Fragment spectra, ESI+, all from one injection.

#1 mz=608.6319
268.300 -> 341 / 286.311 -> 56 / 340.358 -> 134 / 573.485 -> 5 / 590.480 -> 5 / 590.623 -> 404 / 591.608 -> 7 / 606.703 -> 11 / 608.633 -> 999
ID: Main product ions: 590.623 C40H80NO+, 268.300 C18H38N+. Ion C40H82NO2+, likely [M+H]+ of C40H81NO2; structure open. Class: Fatty Acyls. Estimated probability 1.00. RT = 8.8 min.
Ranked candidates for C40H81NO2 [M+H]+: N-[(2S,3R)-3-hydroxyoctadecan-2-yl]docosanamide, CCCCCCCCCCCCCCCCCCCCCC(=O)NC(C)C(O)CCCCCCCCCCCCCCC: 0.30; CCCCCCCCCCCCCCCCCCCCCC(=O)NC(CO)CCCCCCCCCCCCCCCC (in silico): 0.05; none of these: 0.65

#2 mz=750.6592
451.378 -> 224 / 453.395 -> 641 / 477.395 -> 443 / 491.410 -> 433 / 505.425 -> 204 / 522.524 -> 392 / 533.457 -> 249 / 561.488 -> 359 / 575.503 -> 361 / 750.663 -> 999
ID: Peaks explained: 477.395 C30H53O4+, 453.395 C28H53O4+. Ion formula C46H88NO6+; adduct and structure open. Class: Glycerolipids. Estimated probability 0.99. RT = 9.4 min

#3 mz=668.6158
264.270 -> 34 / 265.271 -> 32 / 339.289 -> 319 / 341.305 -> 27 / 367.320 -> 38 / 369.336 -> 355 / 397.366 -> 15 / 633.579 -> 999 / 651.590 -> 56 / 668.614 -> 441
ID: Head-group and chain ions give diacylglycerol: DG 18:1_20:0, C41H78O5, [M+NH4]+. RT = 8.8 min

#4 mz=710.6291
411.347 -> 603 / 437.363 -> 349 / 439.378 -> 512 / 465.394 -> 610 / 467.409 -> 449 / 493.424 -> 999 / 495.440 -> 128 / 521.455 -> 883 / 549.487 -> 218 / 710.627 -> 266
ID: Fragments: 521.455 C33H61O4+, 493.424 C31H57O4+, 465.394 C29H53O4+, 411.347 C25H47O4+. [M+NH4]+ of TG 40:1, C43H80O6 (rule-based lipid annotation). RT = 9.1 min

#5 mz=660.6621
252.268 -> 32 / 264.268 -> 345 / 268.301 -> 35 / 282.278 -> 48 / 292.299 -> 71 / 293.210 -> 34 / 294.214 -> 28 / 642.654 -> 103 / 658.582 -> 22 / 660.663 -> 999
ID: Ion formula C44H86NO2+; adduct and structure open. Class: Sphingolipids. Estimated probability 1.00. RT = 9.2 min

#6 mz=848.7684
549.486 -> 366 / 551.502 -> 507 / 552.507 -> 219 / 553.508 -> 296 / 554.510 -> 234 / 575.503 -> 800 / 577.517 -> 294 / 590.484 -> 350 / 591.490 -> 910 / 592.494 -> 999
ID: Ion formula C53H102NO6+; adduct and structure open. Class: Glycerolipids. Estimated probability 0.99. RT = 9.3 min

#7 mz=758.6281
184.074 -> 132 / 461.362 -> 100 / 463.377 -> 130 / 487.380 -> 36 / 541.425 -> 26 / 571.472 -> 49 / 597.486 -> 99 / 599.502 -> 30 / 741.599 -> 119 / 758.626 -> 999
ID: triacylglycerol; TG 44:5; C47H80O6; [M+NH4]+. RT = 8.7 min

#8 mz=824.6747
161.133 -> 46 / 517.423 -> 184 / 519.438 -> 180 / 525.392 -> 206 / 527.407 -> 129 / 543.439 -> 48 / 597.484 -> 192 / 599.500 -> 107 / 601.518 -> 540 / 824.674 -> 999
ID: Main product ions: 601.518 C39H69O4+, 525.392 C34H53O4+. Level 3: TG 49:7 | C52H86O6 | [M+NH4]+. RT = 9.4 min

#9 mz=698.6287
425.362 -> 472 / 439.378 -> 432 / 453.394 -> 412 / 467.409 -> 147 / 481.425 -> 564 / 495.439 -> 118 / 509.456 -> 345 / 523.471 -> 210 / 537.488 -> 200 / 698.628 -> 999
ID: Level 3: TG 39:0 | C42H80O6 | [M+NH4]+. RT = 9.2 min

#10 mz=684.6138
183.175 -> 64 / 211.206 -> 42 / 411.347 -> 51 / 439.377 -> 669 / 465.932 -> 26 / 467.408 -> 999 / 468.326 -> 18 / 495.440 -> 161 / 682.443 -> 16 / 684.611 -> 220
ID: Lipid: TG 38:0 (C41H78O6, [M+NH4]+). RT = 9.0 min

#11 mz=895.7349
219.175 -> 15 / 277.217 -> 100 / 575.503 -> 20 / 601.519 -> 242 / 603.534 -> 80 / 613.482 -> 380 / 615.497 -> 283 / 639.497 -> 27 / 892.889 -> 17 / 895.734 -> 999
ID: Best ion formula, uncertain: C55H100NaO7+. RT = 9.2 min

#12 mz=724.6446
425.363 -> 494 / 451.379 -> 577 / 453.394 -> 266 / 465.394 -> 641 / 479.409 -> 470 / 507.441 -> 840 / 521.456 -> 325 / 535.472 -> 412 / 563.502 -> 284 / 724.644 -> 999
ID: [M+NH4]+ of TG 41:1, C44H82O6 (rule-based lipid annotation). RT = 9.3 min

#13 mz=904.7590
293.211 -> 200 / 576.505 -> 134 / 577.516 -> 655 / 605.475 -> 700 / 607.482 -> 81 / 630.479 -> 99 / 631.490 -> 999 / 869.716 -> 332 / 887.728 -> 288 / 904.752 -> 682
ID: The ion is best explained as C55H102NO8+. RT = 9.0 min

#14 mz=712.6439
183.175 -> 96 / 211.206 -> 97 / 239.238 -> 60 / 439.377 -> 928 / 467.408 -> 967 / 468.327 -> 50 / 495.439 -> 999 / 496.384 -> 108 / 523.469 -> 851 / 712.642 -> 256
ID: Main product ions: 495.439 C31H59O4+, 467.408 C29H55O4+, 439.377 C27H51O4+. Level 3: TG 40:0 | C43H82O6 | [M+NH4]+. RT = 9.4 min

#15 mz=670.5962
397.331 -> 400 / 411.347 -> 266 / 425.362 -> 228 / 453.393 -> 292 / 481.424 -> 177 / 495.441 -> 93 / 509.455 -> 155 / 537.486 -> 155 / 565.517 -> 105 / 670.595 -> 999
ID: Main product ions: 453.393 C28H53O4+, 425.362 C26H49O4+, 411.347 C25H47O4+, 397.331 C24H45O4+. triacylglycerol; TG 37:0; C40H76O6; [M+NH4]+. Only the total of carbons and double bonds is known. RT = 8.8 min

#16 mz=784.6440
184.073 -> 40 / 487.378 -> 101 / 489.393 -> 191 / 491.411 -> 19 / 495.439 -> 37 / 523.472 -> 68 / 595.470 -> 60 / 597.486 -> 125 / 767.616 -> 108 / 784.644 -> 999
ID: [M+NH4]+ of TG 46:6, C49H82O6 (rule-based lipid annotation). Sum composition; the individual chains are not resolved. RT = 8.8 min

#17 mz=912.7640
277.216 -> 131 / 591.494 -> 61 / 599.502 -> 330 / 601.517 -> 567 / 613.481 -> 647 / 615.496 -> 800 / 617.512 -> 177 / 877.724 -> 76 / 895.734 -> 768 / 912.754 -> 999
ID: Ion formula C57H102NO7+; adduct and structure open. Class: Glycerolipids. Estimated probability 1.00. RT = 9.1 min

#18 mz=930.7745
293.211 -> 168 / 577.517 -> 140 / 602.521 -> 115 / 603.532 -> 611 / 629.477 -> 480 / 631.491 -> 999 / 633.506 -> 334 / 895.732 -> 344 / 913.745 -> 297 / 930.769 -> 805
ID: Fragment formulas: 631.491 C39H67O6+, 603.532 C39H71O4+. The ion is best explained as C57H104NO8+. RT = 9.0 min

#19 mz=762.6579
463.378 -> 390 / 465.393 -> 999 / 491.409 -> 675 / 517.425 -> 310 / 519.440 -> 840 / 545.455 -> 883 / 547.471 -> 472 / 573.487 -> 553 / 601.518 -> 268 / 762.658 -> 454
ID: Lipid: TG 44:3 (C47H84O6, [M+NH4]+). RT = 9.2 min

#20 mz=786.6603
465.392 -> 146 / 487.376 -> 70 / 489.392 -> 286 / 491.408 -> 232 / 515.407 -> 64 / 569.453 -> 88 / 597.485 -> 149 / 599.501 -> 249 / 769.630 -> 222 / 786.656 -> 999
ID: Level 3: TG 46:5 | C49H84O6 | [M+NH4]+. RT = 9.1 min

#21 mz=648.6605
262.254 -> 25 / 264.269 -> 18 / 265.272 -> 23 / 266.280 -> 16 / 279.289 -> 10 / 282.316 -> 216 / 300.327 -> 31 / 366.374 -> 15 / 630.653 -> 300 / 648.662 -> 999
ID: Ion formula C43H86NO2+; adduct and structure open. Estimated probability 1.00. RT = 9.0 min

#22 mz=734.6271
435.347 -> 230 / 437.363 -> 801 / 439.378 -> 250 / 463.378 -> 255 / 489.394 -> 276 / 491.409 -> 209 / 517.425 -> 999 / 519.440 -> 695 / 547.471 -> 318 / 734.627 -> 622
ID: Main product ions: 519.440 C33H59O4+, 517.425 C33H57O4+, 437.363 C27H49O4+. [M+NH4]+ of TG 42:3, C45H80O6 (rule-based lipid annotation). RT = 8.8 min

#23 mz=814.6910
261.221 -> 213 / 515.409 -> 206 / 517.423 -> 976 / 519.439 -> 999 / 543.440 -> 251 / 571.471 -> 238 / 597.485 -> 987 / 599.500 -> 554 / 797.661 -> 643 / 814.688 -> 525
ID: Peaks explained: 797.661 C51H89O6+, 597.485 C39H65O4+, 519.439 C33H59O4+, 517.423 C33H57O4+. Lipid: TG 48:5 (C51H88O6, [M+NH4]+). RT = 9.4 min

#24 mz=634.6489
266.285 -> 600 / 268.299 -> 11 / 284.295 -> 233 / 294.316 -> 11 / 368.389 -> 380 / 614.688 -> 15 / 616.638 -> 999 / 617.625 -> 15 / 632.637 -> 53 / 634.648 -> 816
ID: Main product ions: 616.638 C42H82NO+, 368.389 C24H50NO+, 266.285 C18H36N+. Ion formula C42H84NO2+; adduct and structure open. Estimated probability 1.00. RT = 8.9 min

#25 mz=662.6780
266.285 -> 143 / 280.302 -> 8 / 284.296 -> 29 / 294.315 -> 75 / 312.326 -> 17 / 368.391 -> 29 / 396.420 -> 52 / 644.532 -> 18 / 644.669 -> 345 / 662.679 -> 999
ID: Assigned ions: 644.669 C44H86NO+, 266.285 C18H36N+. Ion formula C44H88NO2+; adduct and structure open. Class: Sphingolipids. Estimated probability 0.99. RT = 9.3 min

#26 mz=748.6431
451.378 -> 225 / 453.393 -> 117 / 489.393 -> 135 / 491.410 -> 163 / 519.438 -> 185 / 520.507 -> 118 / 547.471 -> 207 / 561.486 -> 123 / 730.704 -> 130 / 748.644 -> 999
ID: Fragment formulas: 547.471 C35H63O4+, 519.438 C33H59O4+, 451.378 C28H51O4+. Ion formula C46H86NO6+; adduct and structure open. Class: Glycerolipids. Estimated probability 0.92. RT = 9.1 min

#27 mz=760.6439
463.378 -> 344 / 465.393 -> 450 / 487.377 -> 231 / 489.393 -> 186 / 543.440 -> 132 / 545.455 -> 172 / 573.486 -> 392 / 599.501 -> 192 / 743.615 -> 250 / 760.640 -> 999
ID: Fragments: 573.486 C37H65O4+, 465.393 C29H53O4+. Level 3: TG 44:4 | C47H82O6 | [M+NH4]+. Only the total of carbons and double bonds is known. RT = 9.0 min

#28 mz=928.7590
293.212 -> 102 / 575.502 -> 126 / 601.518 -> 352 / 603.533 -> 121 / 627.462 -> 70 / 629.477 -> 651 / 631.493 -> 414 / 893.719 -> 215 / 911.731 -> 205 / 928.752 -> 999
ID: C57H102NO8+ fits the precursor and fragments; [M+NH4]+ of C57H98O8. Structure not assigned. RT = 8.8 min

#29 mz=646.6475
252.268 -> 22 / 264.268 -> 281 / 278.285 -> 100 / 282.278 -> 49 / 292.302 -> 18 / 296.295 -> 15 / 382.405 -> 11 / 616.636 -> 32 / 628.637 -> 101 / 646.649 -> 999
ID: Cer 43:1;O2, C43H85NO3, [M+H-H2O]+; ceramide by its class-specific fragments. RT = 9.0 min

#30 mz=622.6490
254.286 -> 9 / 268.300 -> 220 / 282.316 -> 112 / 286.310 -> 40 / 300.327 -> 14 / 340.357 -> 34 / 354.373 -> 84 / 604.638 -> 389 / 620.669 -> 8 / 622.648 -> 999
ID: Ion C41H84NO2+, likely [M+H]+ of C41H83NO2; structure open. Class: Fatty Acyls. Estimated probability 0.97. RT = 9.0 min.
Ranked candidates for C41H83NO2 [M+H]+: CCCCCCCCCCCCCCCCCCCCCCC(=O)NC(C)C(O)CCCCCCCCCCCCCCC (in silico): 0.19; none of these: 0.81

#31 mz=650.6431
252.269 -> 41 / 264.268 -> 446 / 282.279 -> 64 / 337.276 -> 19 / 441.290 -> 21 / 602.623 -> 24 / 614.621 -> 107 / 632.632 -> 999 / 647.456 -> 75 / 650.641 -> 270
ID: Level 3: Cer 18:1;O2/24:0 | C42H83NO3 | [M+H]+. RT = 8.9 min

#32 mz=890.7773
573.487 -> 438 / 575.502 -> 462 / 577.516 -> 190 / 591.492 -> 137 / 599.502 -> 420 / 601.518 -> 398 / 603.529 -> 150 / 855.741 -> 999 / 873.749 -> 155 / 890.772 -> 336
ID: Fragments: 855.741 C55H99O6+, 601.518 C39H69O4+, 575.502 C37H67O4+, 573.487 C37H65O4+. Ion C55H104NO7+, likely [M+NH4]+ of C55H100O7; structure open. Class: Glycerolipids. Estimated probability 0.97. RT = 9.2 min

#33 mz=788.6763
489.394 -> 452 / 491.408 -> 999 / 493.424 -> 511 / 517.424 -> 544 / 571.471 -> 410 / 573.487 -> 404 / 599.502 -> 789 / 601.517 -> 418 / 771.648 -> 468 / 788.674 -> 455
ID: Main product ions: 599.502 C39H67O4+, 517.424 C33H57O4+, 493.424 C31H57O4+, 491.408 C31H55O4+. Level 3: TG 46:4 | C49H86O6 | [M+NH4]+. Only the total of carbons and double bonds is known. RT = 9.3 min

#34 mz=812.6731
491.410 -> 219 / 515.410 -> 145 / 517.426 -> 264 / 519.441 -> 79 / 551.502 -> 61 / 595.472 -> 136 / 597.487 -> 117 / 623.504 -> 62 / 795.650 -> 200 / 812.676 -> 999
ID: Main product ions: 795.650 C51H87O6+, 517.426 C33H57O4+, 515.410 C33H55O4+, 491.410 C31H55O4+. [M+NH4]+ of TG 48:6, C51H86O6 (rule-based lipid annotation). RT = 9.2 min

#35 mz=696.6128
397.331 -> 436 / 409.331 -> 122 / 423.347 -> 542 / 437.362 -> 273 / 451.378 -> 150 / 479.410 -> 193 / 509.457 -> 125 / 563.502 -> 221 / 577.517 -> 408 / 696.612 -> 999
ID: triacylglycerol; TG 39:1; C42H78O6; [M+NH4]+. RT = 8.9 min

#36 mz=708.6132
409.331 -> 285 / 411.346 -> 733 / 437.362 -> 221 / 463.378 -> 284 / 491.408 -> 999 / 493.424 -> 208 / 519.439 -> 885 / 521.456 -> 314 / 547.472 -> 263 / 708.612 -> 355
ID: Lipid: TG 40:2 (C43H78O6, [M+NH4]+). RT = 8.8 min

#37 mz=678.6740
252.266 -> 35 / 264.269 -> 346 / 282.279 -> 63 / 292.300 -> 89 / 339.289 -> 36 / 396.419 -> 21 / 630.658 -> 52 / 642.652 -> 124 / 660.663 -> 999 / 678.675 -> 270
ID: Cer 18:1;O2/26:0, C44H87NO3, [M+H]+; ceramide by its class-specific fragments. RT = 9.2 min

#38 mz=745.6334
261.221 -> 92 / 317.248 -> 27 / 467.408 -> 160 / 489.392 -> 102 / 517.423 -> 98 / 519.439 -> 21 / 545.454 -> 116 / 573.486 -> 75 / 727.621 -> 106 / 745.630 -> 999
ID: Main product ions: 545.454 C35H61O4+, 467.408 C29H55O4+. Ion C47H85O6+, likely [M+H]+ of C47H84O6; structure open. Class: Glycerolipids. Estimated probability 0.93. RT = 9.3 min

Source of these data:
Organism or sample type: Homo sapiens
Method: QTOF positive mode
Material: white subcutaneous adipose tissue
Dataset: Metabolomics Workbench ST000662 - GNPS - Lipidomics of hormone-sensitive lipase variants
Tags: Metabolomics Workbench, ST000662, MS analysis
